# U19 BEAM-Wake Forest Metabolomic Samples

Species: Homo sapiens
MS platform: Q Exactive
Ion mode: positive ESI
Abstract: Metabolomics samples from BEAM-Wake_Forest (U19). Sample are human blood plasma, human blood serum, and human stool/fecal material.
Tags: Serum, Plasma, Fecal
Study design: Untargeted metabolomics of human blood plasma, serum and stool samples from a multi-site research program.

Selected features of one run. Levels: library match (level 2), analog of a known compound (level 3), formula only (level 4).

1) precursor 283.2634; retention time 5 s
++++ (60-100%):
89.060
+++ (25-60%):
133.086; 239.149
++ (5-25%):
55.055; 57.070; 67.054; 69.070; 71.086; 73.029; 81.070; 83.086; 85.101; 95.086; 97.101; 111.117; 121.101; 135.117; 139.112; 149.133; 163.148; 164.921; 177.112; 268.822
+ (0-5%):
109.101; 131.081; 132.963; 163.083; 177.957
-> Composition C18H35O2+; not identified further. Estimated probability 1.00.
Peaks:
- 55.055 = C4H7+
- 57.070 = C4H9+
- 67.054 = C5H7+
- 69.070 = C5H9+
- 71.086 = C5H11+
- 73.029 = C3H5O2+
- 81.070 = C6H9+
- 83.086 = C6H11+
- 85.101 = C6H13+ (C12H22O2 lost)
- 95.086 = C7H11+ (C11H24O2 lost)
- 97.101 = C7H13+ (C11H22O2 lost)
- 109.101 = C8H13+ (C10H22O2 lost)
- 111.117 = C8H15+ (C10H20O2 lost)
- 121.101 = C9H13+ (C9H22O2 lost)
- 135.117 = C10H15+ (C8H20O2 lost)
- 139.112 = C9H15O+ (C9H20O lost)
- 149.133 = C11H17+ (C7H18O2 lost)

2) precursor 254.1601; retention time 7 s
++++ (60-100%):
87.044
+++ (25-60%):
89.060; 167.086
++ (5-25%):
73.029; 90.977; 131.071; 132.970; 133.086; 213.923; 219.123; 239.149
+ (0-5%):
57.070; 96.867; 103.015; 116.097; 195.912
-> Likely formula C10H20O6 ([M+NH4]+, ion C10H24NO6+). Estimated probability 0.99.
Structure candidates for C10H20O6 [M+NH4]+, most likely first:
- O=CCOCCOCCOCCOCCO: 30%
- 1,4,7,10,13-pentaoxacyclopentadecan-2-ol, OC1COCCOCCOCCOCCO1: 7%
- methyl 3-[2-[2-(2-hydroxyethoxy)ethoxy]ethoxy]propanoate, COC(=O)CCOCCOCCOCCO: 3%
- none of these: 60%
Peaks:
- 73.029 = C3H5O2+ (C7H19NO4 lost)
- 87.044 = C4H7O2+ (C6H17NO4 lost)
- 89.060 = C4H9O2+ (C6H15NO4 lost)
- 131.071 = C6H11O3+ (C4H13NO3 lost)
- 133.086 = C6H13O3+ (C4H11NO3 lost)
- 219.123 = C10H19O5+ (H2O + NH3 lost)

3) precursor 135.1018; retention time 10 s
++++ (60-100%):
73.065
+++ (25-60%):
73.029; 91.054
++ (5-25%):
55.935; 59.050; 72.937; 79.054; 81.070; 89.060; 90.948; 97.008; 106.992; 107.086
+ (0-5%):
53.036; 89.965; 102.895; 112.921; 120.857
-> Likely formula C6H14O3 ([M+H]+, ion C6H15O3+). Estimated probability 0.94.
Peaks:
- 59.050 = C3H7O+ (C3H8O2 lost)
- 73.029 = C3H5O2+ (C3H10O lost)
- 73.065 = C4H9O+ (C2H6O2 lost)
- 81.070 = C6H9+ (3 H2O lost)
- 89.060 = C4H9O2+ (C2H6O lost)

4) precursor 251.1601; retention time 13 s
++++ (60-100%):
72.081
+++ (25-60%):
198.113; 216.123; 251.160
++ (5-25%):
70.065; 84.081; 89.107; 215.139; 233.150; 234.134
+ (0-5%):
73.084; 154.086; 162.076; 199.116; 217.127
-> Likely formula C10H22N2O5 ([M+H]+, ion C10H23N2O5+). Estimated probability 1.00.
Structure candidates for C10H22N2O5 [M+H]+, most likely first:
- NCCCCNCC(=O)C(O)C(O)C(O)CO (in silico): 5%
- NCCCCNC1C(O)OC(CO)C(O)C1O (in silico): 4%
- NCCCCNCC1(O)OC(CO)C(O)C1O (in silico): 4%
- NCCCCNC(C=O)C(O)C(O)C(O)CO (in silico): 3%
- none of these: 84%
Peaks:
- 70.065 = C4H8N+ (C6H15NO5 lost)
- 72.081 = C4H10N+ (C6H13NO5 lost)
- 84.081 = C5H10N+ (C5H13NO5 lost)
- 89.107 = C4H13N2+ (C6H10O5 lost)
- 198.113 = C10H16NO3+ (2 H2O + NH3 lost)
- 215.139 = C10H19N2O3+ (2 H2O lost)
- 216.123 = C10H18NO4+ (H2O + NH3 lost)
- 233.150 = C10H21N2O4+ (H2O lost)
- 234.134 = C10H20NO5+ (NH3 lost)
- 251.160 = C10H23N2O5+ (precursor)

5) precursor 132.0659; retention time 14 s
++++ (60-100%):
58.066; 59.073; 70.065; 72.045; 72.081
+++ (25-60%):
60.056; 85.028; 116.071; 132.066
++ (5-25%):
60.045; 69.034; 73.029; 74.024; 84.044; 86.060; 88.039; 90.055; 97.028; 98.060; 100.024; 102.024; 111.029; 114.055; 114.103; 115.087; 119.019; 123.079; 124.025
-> Composition C5H10NO3+; not identified further. Estimated probability 0.97.
Peaks:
- 58.066 = C3H8N+ (C2H2O3 lost)
- 60.045 = C2H6NO+ (C3H4O2 lost)
- 69.034 = C4H5O+ (CH5NO2 lost)
- 70.065 = C4H8N+ (CH2O3 lost)
- 72.045 = C3H6NO+ (C2H4O2 lost)
- 73.029 = C3H5O2+ (C2H5NO lost)
- 74.024 = C2H4NO2+ (C3H6O lost)
- 84.044 = C4H6NO+ (CH4O2 lost)
- 85.028 = C4H5O2+ (CH5NO lost)
- 86.060 = C4H8NO+ (CH2O2 lost)
- 88.039 = C3H6NO2+ (C2H4O lost)
- 90.055 = C3H8NO2+ (C2H2O lost)
- 97.028 = C5H5O2+ (H2O + NH3 lost)
- 114.055 = C5H8NO2+ (H2O lost)
- 132.066 = C5H10NO3+ (precursor)

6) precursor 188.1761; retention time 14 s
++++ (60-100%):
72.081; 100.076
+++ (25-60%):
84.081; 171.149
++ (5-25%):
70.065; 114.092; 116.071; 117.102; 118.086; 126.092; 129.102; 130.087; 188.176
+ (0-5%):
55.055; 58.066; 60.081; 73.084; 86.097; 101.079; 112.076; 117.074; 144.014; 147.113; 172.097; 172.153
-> [M+H]+, C9H21N3O, CC(=O)NCCCNCCCCN, N1-Acetylspermidine [level 2].
Peaks:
- 58.066 = C3H8N+ (C6H14N2O lost)
- 60.081 = C3H10N+ (C6H12N2O lost)
- 70.065 = C4H8N+ (C5H14N2O lost)
- 72.081 = C4H10N+ (*CCCCN)
- 84.081 = C5H10N+ (C4H12N2O lost)
- 86.097 = C5H12N+ (C4H10N2O lost)
- 100.076 = C5H10NO+ (*CCCNC(C)=O)
- 114.092 = C6H12NO+ (C3H10N2 lost)
- 117.102 = C5H13N2O+ (*NCCCNC(C)=O)
- 129.102 = C6H13N2O+ (*CNCCCNC(C)=O)
- 171.149 = C9H19N2O+ (NH3 lost)
- 188.176 = C9H22N3O+ (precursor)

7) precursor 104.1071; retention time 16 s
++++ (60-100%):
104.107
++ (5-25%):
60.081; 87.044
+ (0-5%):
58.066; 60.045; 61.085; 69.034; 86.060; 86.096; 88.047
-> Best structure, with high confidence: Choline, C[N+](C)(C)CCO (C5H14NO, [M]+). Likely class: Organonitrogen compounds. Estimated probability 0.95.
Structure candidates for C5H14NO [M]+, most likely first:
- Choline, C[N+](C)(C)CCO: 95%
- none of these: 5%
Peaks:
- 58.066 = C3H8N+ dimethyliminium
- 60.081 = C3H10N+ protonated trimethylamine
- 104.107 = C5H14NO+ (precursor)

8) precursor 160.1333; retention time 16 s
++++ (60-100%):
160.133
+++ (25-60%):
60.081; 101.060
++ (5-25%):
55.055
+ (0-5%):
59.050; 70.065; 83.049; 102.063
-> Composition C8H18NO2+; not identified further. Estimated probability 1.00.
Peaks:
- 55.055 = C4H7+ (C4H11NO2 lost)
- 60.081 = C3H10N+ (C5H8O2 lost)
- 83.049 = C5H7O+ (C3H11NO lost)
- 101.060 = C5H9O2+ (C3H9N lost)
- 160.133 = C8H18NO2+ (precursor)

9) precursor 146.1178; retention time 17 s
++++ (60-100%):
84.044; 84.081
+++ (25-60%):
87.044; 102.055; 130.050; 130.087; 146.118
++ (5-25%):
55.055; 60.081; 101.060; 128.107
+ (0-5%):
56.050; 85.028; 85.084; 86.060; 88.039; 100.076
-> Composition C7H16NO2+; not identified further. Estimated probability 1.00.
Peaks:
- 55.055 = C4H7+ (C3H9NO2 lost)
- 60.081 = C3H10N+ (C4H6O2 lost)
- 84.044 = C4H6NO+ (C3H10O lost)
- 84.081 = C5H10N+ (C2H6O2 lost)
- 87.044 = C4H7O2+ (C3H9N lost)
- 101.060 = C5H9O2+ (C2H7N lost)
- 102.055 = C4H8NO2+ (C3H8 lost)
- 128.107 = C7H14NO+ (H2O lost)
- 130.087 = C6H12NO2+ (CH4 lost)
- 146.118 = C7H16NO2+ (precursor)

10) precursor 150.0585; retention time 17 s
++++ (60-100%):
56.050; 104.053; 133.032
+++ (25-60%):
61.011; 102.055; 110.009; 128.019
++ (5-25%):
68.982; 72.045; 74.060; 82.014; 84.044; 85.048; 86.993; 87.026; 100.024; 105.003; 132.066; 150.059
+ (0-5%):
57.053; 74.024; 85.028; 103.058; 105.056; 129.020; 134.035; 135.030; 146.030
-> [M+H]+ of C5H11NO2S. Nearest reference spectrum Methionine, CSCCC(N)C(=O)O; the fit is partial, so an isomer is as likely.
Peaks:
- 56.050 = C3H6N+ (C2H6O2S lost)
- 61.011 = C2H5S+ (C3H7NO2 lost)
- 74.024 = C2H4NO2+ (C3H8S lost)
- 74.060 = C3H8NO+ (C2H4OS lost)
- 84.044 = C4H6NO+ (CH6OS lost)
- 85.028 = C4H5O2+ (CH7NS lost)
- 87.026 = C4H7S+ (CH5NO2 lost)
- 102.055 = C4H8NO2+ (CH4S lost)
- 104.053 = C4H10NS+ (CH2O2 lost)
- 133.032 = C5H9O2S+ (NH3 lost)
- 150.059 = C5H12NO2S+ (precursor)

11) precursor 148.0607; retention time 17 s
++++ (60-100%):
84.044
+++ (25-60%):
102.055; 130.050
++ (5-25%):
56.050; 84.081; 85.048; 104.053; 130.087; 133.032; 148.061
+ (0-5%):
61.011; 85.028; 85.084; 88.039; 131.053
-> [M+H]+ of glutamic acid (C5H9NO4); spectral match. NC(CCC(=O)O)C(=O)O.
Peaks:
- 56.050 = C3H6N+ (C2H4O4 lost)
- 84.044 = C4H6NO+ (CH2O2 + H2O lost)
- 85.028 = C4H5O2+ (CH5NO2 lost)
- 102.055 = C4H8NO2+ (CH2O2 lost)
- 130.050 = C5H8NO3+ (H2O lost)
- 148.061 = C5H10NO4+ (precursor)

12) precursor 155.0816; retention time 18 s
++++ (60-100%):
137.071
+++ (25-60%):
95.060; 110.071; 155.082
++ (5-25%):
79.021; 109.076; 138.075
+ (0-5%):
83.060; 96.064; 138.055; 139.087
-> Likely formula C7H10N2O2 ([M+H]+, ion C7H11N2O2+). Estimated probability 0.99.
Structure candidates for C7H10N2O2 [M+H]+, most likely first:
- 3-(1-methylimidazol-4-yl)propanoic acid, Cn1cnc(CCC(=O)O)c1: 13%
- none of these: 87%
Peaks:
- 95.060 = C5H7N2+ (C2H4O2 lost)
- 109.076 = C6H9N2+ (CH2O2 lost)
- 137.071 = C7H9N2O+ (H2O lost)
- 155.082 = C7H11N2O2+ (precursor)

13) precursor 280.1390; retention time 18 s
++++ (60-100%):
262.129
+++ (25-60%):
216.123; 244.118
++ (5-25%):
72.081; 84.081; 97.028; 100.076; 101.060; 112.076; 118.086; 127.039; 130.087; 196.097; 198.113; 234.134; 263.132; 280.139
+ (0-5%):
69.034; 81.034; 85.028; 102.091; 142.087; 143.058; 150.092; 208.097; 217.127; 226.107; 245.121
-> Likely formula C11H21NO7 ([M+H]+, ion C11H22NO7+). Estimated probability 0.99.
Structure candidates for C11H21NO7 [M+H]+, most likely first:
- N-(1-Deoxy-1-fructosyl)valine, CC(C)C(NCC1(O)OC(CO)C(O)C1O)C(=O)O: 16%
- CC(C)C(NCC(=O)C(O)C(O)C(O)CO)C(=O)O: 8%
- N-(1-deoxy-fructopyranos-1-yl)-valine betaine, CC(C)C(NCC1(O)OCC(O)C(O)C1O)C(=O)O: 7%
- none of these: 69%
Peaks:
- 72.081 = C4H10N+
- 84.081 = C5H10N+ (C6H12O7 lost)
- 97.028 = C5H5O2+ (C6H17NO5 lost)
- 100.076 = C5H10NO+ (C6H12O6 lost)
- 101.060 = C5H9O2+ (C6H13NO5 lost)
- 112.076 = C6H10NO+ (C5H12O6 lost)
- 118.086 = C5H12NO2+ (C6H10O5 lost)
- 127.039 = C6H7O3+ (C5H15NO4 lost)
- 130.087 = C6H12NO2+ (C5H10O5 lost)
- 150.092 = C9H12NO+ (C2H10O6 lost)
- 196.097 = C10H14NO3+ (CH8O4 lost)
- 198.113 = C10H16NO3+ (CH6O4 lost)
- 216.123 = C10H18NO4+ (CH2O2 + H2O lost)
- 234.134 = C10H20NO5+ (CH2O2 lost)
- 244.118 = C11H18NO5+ (2 H2O lost)
- 262.129 = C11H20NO6+ (H2O lost)
- 280.139 = C11H22NO7+ (precursor)

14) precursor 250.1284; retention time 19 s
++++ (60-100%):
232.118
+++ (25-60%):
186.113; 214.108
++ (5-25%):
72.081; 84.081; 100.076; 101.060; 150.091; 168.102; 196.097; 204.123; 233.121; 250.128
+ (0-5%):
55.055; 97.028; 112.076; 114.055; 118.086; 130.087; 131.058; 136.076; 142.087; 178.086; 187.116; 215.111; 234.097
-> Likely formula C10H19NO6 ([M+H]+, ion C10H20NO6+). Estimated probability 0.93.
Structure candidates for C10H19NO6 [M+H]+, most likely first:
- CC(C)C(NCC1(O)OCC(O)C1O)C(=O)O (in silico): 12%
- CC(C)C(NCC(=O)C(O)C(O)CO)C(=O)O: 8%
- none of these: 80%
Peaks:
- 72.081 = C4H10N+ (C6H10O6 lost)
- 84.081 = C5H10N+ (C5H10O6 lost)
- 100.076 = C5H10NO+ (C5H10O5 lost)
- 101.060 = C5H9O2+ (C5H11NO4 lost)
- 150.091 = C9H12NO+ (CH8O5 lost)
- 168.102 = C9H14NO2+ (CH6O4 lost)
- 178.086 = C10H12NO2+ (H8O4 lost)
- 186.113 = C9H16NO3+ (CH2O2 + H2O lost)
- 196.097 = C10H14NO3+ (3 H2O lost)
- 204.123 = C9H18NO4+ (CH2O2 lost)
- 214.108 = C10H16NO4+ (2 H2O lost)
- 232.118 = C10H18NO5+ (H2O lost)
- 250.128 = C10H20NO6+ (precursor)

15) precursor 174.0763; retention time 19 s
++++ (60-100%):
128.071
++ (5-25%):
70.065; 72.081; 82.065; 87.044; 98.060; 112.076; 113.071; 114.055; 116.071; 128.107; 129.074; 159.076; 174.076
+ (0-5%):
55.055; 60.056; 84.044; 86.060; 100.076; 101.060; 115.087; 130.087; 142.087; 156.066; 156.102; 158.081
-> Likely formula C7H11NO4 ([M+H]+, ion C7H12NO4+). Estimated probability 0.94.
Structure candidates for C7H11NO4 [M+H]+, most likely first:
- 2,6-Piperidinedicarboxylic acid, O=C(O)C1CCCC(C(=O)O)N1: 14%
- none of these: 86%
Peaks:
- 70.065 = C4H8N+ (C3H4O4 lost)
- 72.081 = C4H10N+ (C3H2O4 lost)
- 82.065 = C5H8N+ (C2H4O4 lost)
- 87.044 = C4H7O2+ (C3H5NO2 lost)
- 98.060 = C5H8NO+ (C2H4O3 lost)
- 112.076 = C6H10NO+ (CH2O3 lost)
- 114.055 = C5H8NO2+ (C2H4O2 lost)
- 116.071 = C5H10NO2+ (C2H2O2 lost)
- 128.071 = C6H10NO2+ (CH2O2 lost)
- 174.076 = C7H12NO4+ (precursor)

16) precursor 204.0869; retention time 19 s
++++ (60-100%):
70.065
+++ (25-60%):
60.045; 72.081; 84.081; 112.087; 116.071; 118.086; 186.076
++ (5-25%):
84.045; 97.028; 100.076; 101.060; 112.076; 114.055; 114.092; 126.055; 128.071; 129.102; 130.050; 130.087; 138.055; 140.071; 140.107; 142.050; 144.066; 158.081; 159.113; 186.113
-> Composition C8H14NO5+; not identified further. Estimated probability 1.00.
Peaks:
- 60.045 = C2H6NO+ (C6H8O4 lost)
- 70.065 = C4H8N+ (C4H6O5 lost)
- 72.081 = C4H10N+ (C4H4O5 lost)
- 84.045 = C4H6NO+ (C4H8O4 lost)
- 84.081 = C5H10N+ (C3H4O5 lost)
- 97.028 = C5H5O2+ (C3H9NO3 lost)
- 100.076 = C5H10NO+ (C3H4O4 lost)
- 101.060 = C5H9O2+ (C3H5NO3 lost)
- 112.076 = C6H10NO+ (C2H4O4 lost)
- 114.055 = C5H8NO2+ (C3H6O3 lost)
- 116.071 = C5H10NO2+ (C3H4O3 lost)
- 118.086 = C5H12NO2+ (C3H2O3 lost)
- 126.055 = C6H8NO2+ (C2H6O3 lost)
- 128.071 = C6H10NO2+ (C2H4O3 lost)
- 130.050 = C5H8NO3+ (C3H6O2 lost)
- 130.087 = C6H12NO2+ (C2H2O3 lost)
- 138.055 = C7H8NO2+ (CH6O3 lost)
- 140.071 = C7H10NO2+ (CH2O2 + H2O lost)
- 142.050 = C6H8NO3+ (C2H6O2 lost)
- 144.066 = C6H10NO3+ (C2H4O2 lost)
- 158.081 = C7H12NO3+ (CH2O2 lost)
- 186.076 = C8H12NO4+ (H2O lost)

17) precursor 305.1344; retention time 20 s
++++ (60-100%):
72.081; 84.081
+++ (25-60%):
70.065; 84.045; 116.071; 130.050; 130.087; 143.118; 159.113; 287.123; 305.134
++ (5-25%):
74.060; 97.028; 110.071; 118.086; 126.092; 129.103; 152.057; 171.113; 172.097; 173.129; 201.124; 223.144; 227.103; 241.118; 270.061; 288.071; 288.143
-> Likely formula C12H20N2O7 ([M+H]+, ion C12H21N2O7+). Estimated probability 0.93.
Peaks:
- 70.065 = C4H8N+
- 72.081 = C4H10N+
- 74.060 = C3H8NO+
- 84.045 = C4H6NO+
- 84.081 = C5H10N+
- 97.028 = C5H5O2+
- 116.071 = C5H10NO2+ (C7H11NO5 lost)
- 118.086 = C5H12NO2+ (C7H9NO5 lost)
- 126.092 = C7H12NO+ (C5H9NO6 lost)
- 129.103 = C6H13N2O+ (C6H8O6 lost)
- 130.050 = C5H8NO3+ (C7H13NO4 lost)
- 130.087 = C6H12NO2+ (C6H9NO5 lost)
- 143.118 = C7H15N2O+ (C5H6O6 lost)
- 159.113 = C7H15N2O2+ (C5H6O5 lost)
- 171.113 = C8H15N2O2+ (C4H6O5 lost)
- 172.097 = C8H14NO3+ (C4H7NO4 lost)
- 173.129 = C8H17N2O2+ (C4H4O5 lost)
- 201.124 = C9H17N2O3+ (C3H4O4 lost)
- 227.103 = C10H15N2O4+ (C2H6O3 lost)
- 241.118 = C11H17N2O4+ (CH2O2 + H2O lost)
- 287.123 = C12H19N2O6+ (H2O lost)
- 305.134 = C12H21N2O7+ (precursor)

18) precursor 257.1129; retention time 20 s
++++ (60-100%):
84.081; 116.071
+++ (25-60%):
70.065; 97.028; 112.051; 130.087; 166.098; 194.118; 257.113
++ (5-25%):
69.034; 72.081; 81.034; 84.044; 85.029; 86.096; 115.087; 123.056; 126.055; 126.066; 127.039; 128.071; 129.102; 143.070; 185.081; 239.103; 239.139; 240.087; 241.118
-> Tentative composition C11H17N2O5+. Estimated probability 0.59.
Peaks:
- 69.034 = C4H5O+ (C7H12N2O4 lost)
- 70.065 = C4H8N+ (C7H9NO5 lost)
- 72.081 = C4H10N+ (C7H7NO5 lost)
- 81.034 = C5H5O+ (C6H12N2O4 lost)
- 84.044 = C4H6NO+ (C7H11NO4 lost)
- 84.081 = C5H10N+ (C6H7NO5 lost)
- 85.029 = C4H5O2+ (C7H12N2O3 lost)
- 86.096 = C5H12N+ (C6H5NO5 lost)
- 97.028 = C5H5O2+ (C6H12N2O3 lost)
- 115.087 = C5H11N2O+ (C6H6O4 lost)
- 116.071 = C5H10NO2+ (C6H7NO3 lost)
- 123.056 = C6H7N2O+ (C5H10O4 lost)
- 126.055 = C6H8NO2+ (C5H9NO3 lost)
- 127.039 = C6H7O3+ (C5H10N2O2 lost)
- 128.071 = C6H10NO2+ (C5H7NO3 lost)
- 129.102 = C6H13N2O+ (C5H4O4 lost)
- 130.087 = C6H12NO2+ (C5H5NO3 lost)
- 143.070 = C7H11O3+ (C4H6N2O2 lost)
- 185.081 = C9H13O4+ (C2H4N2O lost)
- 239.103 = C11H15N2O4+ (H2O lost)
- 240.087 = C11H14NO5+ (NH3 lost)
- 257.113 = C11H17N2O5+ (precursor)

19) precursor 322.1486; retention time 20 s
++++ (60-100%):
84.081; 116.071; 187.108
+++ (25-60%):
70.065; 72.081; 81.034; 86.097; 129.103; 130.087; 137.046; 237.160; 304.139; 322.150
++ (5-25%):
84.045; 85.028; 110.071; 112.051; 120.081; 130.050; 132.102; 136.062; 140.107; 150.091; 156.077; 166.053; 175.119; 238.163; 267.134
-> Composition C12H21N5NaO4+; not identified further. This ion alone may not settle the call. Estimated probability 0.91.
Peaks:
- 70.065 = C4H8N+
- 72.081 = C4H10N+
- 81.034 = C5H5O+
- 84.045 = C4H6NO+
- 84.081 = C5H10N+
- 85.028 = C4H5O2+
- 86.097 = C5H12N+
- 110.071 = C5H8N3+
- 112.051 = C4H6N3O+
- 116.071 = C5H10NO2+
- 120.081 = C8H10N+
- 129.103 = C6H13N2O+ (C6H8N3NaO3 lost)
- 130.050 = C5H8NO3+ (C7H13N4NaO lost)
- 130.087 = C6H12NO2+ (C6H9N4NaO2 lost)
- 132.102 = C6H14NO2+ (C6H7N4NaO2 lost)
- 136.062 = C5H6N5+ (C7H15NaO4 lost)
- 137.046 = C5H5N4O+ (C7H16NNaO3 lost)
- 140.107 = C8H14NO+ (C4H7N4NaO3 lost)
- 150.091 = C9H12NO+ (C3H9N4NaO3 lost)
- 156.077 = C6H10N3O2+ (C6H11N2NaO2 lost)
- 166.053 = C11H6N2+•
- 175.119 = C6H15N4O2+ (C6H6NNaO2 lost)
- 187.108 = C8H15N2O3+ (C4H6N3NaO lost)
- 304.139 = C12H19N5NaO3+ (H2O lost)
- 322.150 = C12H21N5NaO4+ (precursor)

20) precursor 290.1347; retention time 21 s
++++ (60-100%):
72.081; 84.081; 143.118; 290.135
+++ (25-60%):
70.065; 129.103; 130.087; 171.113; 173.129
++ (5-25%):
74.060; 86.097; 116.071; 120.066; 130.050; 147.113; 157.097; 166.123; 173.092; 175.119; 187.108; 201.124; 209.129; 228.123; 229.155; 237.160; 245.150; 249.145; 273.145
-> Likely formula C11H19N3O6 ([M+H]+, ion C11H20N3O6+). Estimated probability 0.98.
Peaks:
- 70.065 = C4H8N+
- 72.081 = C4H10N+
- 74.060 = C3H8NO+
- 84.081 = C5H10N+
- 86.097 = C5H12N+
- 116.071 = C5H10NO2+ (C6H10N2O4 lost)
- 120.066 = C4H10NO3+ (C7H10N2O3 lost)
- 129.103 = C6H13N2O+ (C5H7NO5 lost)
- 130.050 = C5H8NO3+ (C6H12N2O3 lost)
- 130.087 = C6H12NO2+ (C5H8N2O4 lost)
- 143.118 = C7H15N2O+ (C4H5NO5 lost)
- 147.113 = C6H15N2O2+ (C5H5NO4 lost)
- 157.097 = C7H13N2O2+ (C4H7NO4 lost)
- 166.123 = C10H16NO+ (CH4N2O5 lost)
- 171.113 = C8H15N2O2+ (C3H5NO4 lost)
- 173.092 = C7H13N2O3+ (C4H7NO3 lost)
- 173.129 = C8H17N2O2+ (C3H3NO4 lost)
- 187.108 = C8H15N2O3+ (C3H5NO3 lost)
- 201.124 = C9H17N2O3+ (C2H3NO3 lost)
- 290.135 = C11H20N3O6+ (precursor)

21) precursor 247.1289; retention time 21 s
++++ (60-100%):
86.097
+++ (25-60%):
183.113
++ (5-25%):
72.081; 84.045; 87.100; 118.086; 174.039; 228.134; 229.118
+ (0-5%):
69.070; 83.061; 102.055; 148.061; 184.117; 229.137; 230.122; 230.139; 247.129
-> Likely formula C10H18N2O5 ([M+H]+, ion C10H19N2O5+). Estimated probability 0.98.
Structure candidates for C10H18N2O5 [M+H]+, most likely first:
- Ile-Asp, CCC(C)C(N)C(=O)NC(CC(=O)O)C(=O)O: 14%
- Leu-Asp, CC(C)CC(N)C(=O)NC(CC(=O)O)C(=O)O: 12%
- Asp-Ile, CCC(C)C(NC(=O)C(N)CC(=O)O)C(=O)O: 3%
- none of these: 71%
Peaks:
- 72.081 = C4H10N+ (C6H9NO5 lost)
- 84.045 = C4H6NO+ (C6H13NO4 lost)
- 86.097 = C5H12N+ (C5H7NO5 lost)
- 118.086 = C5H12NO2+ (C5H7NO3 lost)
- 183.113 = C9H15N2O2+ (CH2O2 + H2O lost)
- 229.118 = C10H17N2O4+ (H2O lost)
- 247.129 = C10H19N2O5+ (precursor)

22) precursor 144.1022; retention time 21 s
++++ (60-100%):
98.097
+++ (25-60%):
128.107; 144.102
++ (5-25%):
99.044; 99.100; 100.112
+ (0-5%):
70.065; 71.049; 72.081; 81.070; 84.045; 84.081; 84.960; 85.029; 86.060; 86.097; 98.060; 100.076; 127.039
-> Composition C7H14NO2+; not identified further. Estimated probability 1.00.
Peaks:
- 72.081 = C4H10N+ (C3H4O2 lost)
- 81.070 = C6H9+ (CH5NO2 lost)
- 98.097 = C6H12N+ (CH2O2 lost)
- 99.044 = C5H7O2+ (C2H7N lost)
- 100.112 = C6H14N+ (CO2 lost)
- 144.102 = C7H14NO2+ (precursor)
